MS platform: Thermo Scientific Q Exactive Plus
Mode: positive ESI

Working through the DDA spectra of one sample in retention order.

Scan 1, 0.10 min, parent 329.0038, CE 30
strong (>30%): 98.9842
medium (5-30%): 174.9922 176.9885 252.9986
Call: Fragment formulas: 176.9885 C6H6KN2S+, 98.9842 C2H4KO2+. C10H14KN2O4S2+; most likely C10H14N2O4S2 as [M+K]+. No structure assigned. Class: Benzene and substituted derivatives. (p = 1.00)

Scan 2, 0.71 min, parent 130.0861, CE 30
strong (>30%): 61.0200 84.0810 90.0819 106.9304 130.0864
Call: Composition C6H12NO2+; not identified further. Class: Carboxylic acids and derivatives. May be an in-source fragment. (p = 1.00)

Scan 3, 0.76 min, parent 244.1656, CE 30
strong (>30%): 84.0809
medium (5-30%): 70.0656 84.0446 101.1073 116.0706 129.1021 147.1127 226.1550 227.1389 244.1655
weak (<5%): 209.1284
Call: Fragment formulas: 129.1021 C6H13N2O+, 116.0706 C5H10NO2+, 101.1073 C5H13N2+, 84.0809 C5H10N+. [M+H]+ of C11H21N3O3. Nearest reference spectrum Lysylproline, C1CCC(C(=O)O)N1C(=O)C(N)CCCCN; the fit is partial, so an isomer is as likely. Class: Carboxylic acids and derivatives.

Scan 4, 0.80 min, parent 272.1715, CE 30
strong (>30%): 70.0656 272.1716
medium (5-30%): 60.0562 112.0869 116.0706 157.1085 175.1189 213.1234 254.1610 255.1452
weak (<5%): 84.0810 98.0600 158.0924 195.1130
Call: C11H21N5O3, seen as [M+H]+. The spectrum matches Prolylarginine, N=C(N)NCCCC(NC(=O)C1CCCN1)C(=O)O (MSI level 2). Belongs to Carboxylic acids and derivatives.

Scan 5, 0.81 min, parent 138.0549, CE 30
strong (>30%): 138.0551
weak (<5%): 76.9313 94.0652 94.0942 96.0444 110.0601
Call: Peaks explained: 110.0601 C6H8NO+, 96.0444 C5H6NO+. Composition C7H8NO2+; not identified further. May be an in-source fragment. (p = 1.00)

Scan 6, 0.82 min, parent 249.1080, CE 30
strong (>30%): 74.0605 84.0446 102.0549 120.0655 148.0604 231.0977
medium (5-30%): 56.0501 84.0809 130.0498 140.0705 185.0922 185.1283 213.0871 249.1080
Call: Peaks explained: 231.0977 C9H15N2O5+, 213.0871 C9H13N2O4+, 120.0655 C4H10NO3+, 102.0549 C4H8NO2+, 84.0446 C4H6NO+, 74.0605 C3H8NO+. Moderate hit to Glu-Thr, CC(O)C(N=C(O)C(N)CCC(=O)O)C(=O)O; C9H16N2O6 as [M+H]+. The formula is firmer than the structure. Compound class: Carboxylic acids and derivatives.

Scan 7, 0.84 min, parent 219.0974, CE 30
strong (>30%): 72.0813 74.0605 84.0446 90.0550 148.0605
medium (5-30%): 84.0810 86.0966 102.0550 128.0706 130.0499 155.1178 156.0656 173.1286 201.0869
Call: Assigned ions: 74.0605 C3H8NO+, 72.0813 C4H10N+. C8H15N2O5+; most likely C8H14N2O5 as [M+H]+. No structure assigned. (p = 0.95)

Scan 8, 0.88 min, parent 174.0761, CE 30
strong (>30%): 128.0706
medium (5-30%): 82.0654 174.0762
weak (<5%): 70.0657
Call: Assigned ions: 128.0706 C6H10NO2+, 82.0654 C5H8N+, 70.0657 C4H8N+. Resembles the [M+H]+ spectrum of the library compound (CCC(NC(C)C(=O)O)C(=O)O, m/z 176.0917); the precursor differs by -H2. Formula C7H11NO4, [M+H]+. Most simply two fewer hydrogens (one more ring or double bond), position undetermined. The link is tentative.

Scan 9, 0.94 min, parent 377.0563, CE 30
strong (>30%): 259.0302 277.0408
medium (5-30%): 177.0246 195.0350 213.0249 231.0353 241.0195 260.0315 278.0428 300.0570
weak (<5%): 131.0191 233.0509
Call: No confident match or formula.

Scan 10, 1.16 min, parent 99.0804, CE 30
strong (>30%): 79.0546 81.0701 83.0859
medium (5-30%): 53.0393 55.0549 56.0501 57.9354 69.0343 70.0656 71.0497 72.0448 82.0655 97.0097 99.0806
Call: C6H11O+; most likely C6H10O as [M+H]+. No structure assigned. (p = 0.96).
Structure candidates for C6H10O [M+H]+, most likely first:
- Cyclohexanone, O=C1CCCCC1: 0.35
- 4-Hexenal, CC=CCCC=O: 0.07
- not listed: 0.58

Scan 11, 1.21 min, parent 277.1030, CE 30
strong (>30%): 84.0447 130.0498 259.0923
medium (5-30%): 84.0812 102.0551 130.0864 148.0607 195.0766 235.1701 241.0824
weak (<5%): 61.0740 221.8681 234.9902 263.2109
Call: Main product ions: 259.0923 C10H15N2O6+, 241.0824 C10H13N2O5+, 130.0498 C5H8NO3+, 84.0447 C4H6NO+. C10H17N2O7+; most likely C10H16N2O7 as [M+H]+. No structure assigned. Class: Carboxylic acids and derivatives. (p = 0.92).
Structure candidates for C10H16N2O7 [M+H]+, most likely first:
- Glu-glu, NC(CCC(=O)O)C(=O)NC(CCC(=O)O)C(=O)O: 0.19
- .gamma.-Glutamyl-L-glutamic Acid, NC(CCC(=O)NC(CCC(=O)O)C(=O)O)C(=O)O: 0.04
- not listed: 0.77

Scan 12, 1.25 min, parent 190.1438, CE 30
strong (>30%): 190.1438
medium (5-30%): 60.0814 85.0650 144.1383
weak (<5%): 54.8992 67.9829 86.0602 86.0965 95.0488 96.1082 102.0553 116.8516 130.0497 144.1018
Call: Assigned ions: 144.1383 C8H18NO+, 85.0650 C5H9O+. Composition C9H20NO3+; not identified further. (p = 1.00)

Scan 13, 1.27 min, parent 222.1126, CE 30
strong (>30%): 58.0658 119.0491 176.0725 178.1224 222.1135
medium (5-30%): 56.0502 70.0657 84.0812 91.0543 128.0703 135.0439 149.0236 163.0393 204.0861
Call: Assigned ions: 178.1224 C11H16NO+, 163.0393 C9H7O3+, 135.0439 C8H7O2+, 119.0491 C8H7O+, 91.0543 C7H7+, 58.0658 C3H8N+. Composition C12H16NO3+; not identified further. (p = 0.96)

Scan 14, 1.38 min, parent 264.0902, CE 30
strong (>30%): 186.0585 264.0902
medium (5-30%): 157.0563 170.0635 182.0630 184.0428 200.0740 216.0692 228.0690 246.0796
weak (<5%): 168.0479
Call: C10H18NO5S+; most likely C10H17NO5S as [M+H]+. No structure assigned. Class: Azoles. (p = 0.99)

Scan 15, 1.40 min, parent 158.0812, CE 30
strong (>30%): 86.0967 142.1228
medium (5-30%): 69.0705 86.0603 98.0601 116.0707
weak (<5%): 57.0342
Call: Main product ions: 116.0707 C5H10NO2+, 98.0601 C5H8NO+, 86.0967 C5H12N+, 86.0603 C4H8NO+, 69.0705 C5H9+, 57.0342 C3H5O+. Composition C7H12NO3+; not identified further. (p = 0.99)

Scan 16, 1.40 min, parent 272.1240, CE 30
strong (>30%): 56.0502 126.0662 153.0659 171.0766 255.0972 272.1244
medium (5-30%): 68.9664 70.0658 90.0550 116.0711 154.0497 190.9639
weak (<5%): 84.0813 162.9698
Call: Fragment formulas: 171.0766 C7H11N2O3+, 56.0502 C3H6N+. Tentative composition C11H18N3O5+. (p = 0.74)

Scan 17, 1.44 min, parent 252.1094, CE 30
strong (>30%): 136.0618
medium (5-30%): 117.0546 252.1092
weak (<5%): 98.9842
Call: Diagnostic: 136.0618 protonated adenine. [M+H]+ of Deoxyadenosine (C10H13N5O3); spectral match. n1cn(C2CC(O)C(CO)O2)c2ncnc(N)c12. Class: Nucleosides, nucleotides, and analogues > Purine nucleosides.

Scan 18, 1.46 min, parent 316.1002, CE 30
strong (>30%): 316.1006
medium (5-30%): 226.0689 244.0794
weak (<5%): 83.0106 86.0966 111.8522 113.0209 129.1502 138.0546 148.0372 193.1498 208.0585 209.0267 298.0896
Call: Main product ions: 244.0794 C8H15NNaO6+, 226.0689 C8H13NNaO5+. [M+Na]+ of N-Acetylmuramic Acid (C11H19NO8); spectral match. C(O)C1OC(O)C(NC(C)=O)C(OC(C)C(=O)O)C1O A positional isomer or stereoisomer could give the same spectrum. Belongs to Organooxygen compounds.

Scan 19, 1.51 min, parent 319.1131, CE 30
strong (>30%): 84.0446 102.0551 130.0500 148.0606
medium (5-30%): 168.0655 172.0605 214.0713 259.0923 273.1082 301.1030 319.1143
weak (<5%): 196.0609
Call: Assigned ions: 130.0500 C5H8NO3+, 84.0446 C4H6NO+. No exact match. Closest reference: .gamma.-Glutamyl-L-glutamic Acid, NC(CCC(=O)NC(CCC(=O)O)C(=O)O)C(=O)O ([M+H]+ 277.1030), shifted by +42.0106 (+C2H2O). So [M+H]+ of C12H18N2O8. Probably an acetyl group added; the site is not known. The link is tentative.

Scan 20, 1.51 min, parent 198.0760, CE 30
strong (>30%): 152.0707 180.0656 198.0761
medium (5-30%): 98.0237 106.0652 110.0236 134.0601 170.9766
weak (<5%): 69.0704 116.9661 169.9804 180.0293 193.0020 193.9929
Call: Main product ions: 180.0656 C9H10NO3+, 152.0707 C8H10NO2+, 134.0601 C8H8NO+. Composition C9H12NO4+; not identified further. May be an in-source fragment. (p = 1.00)
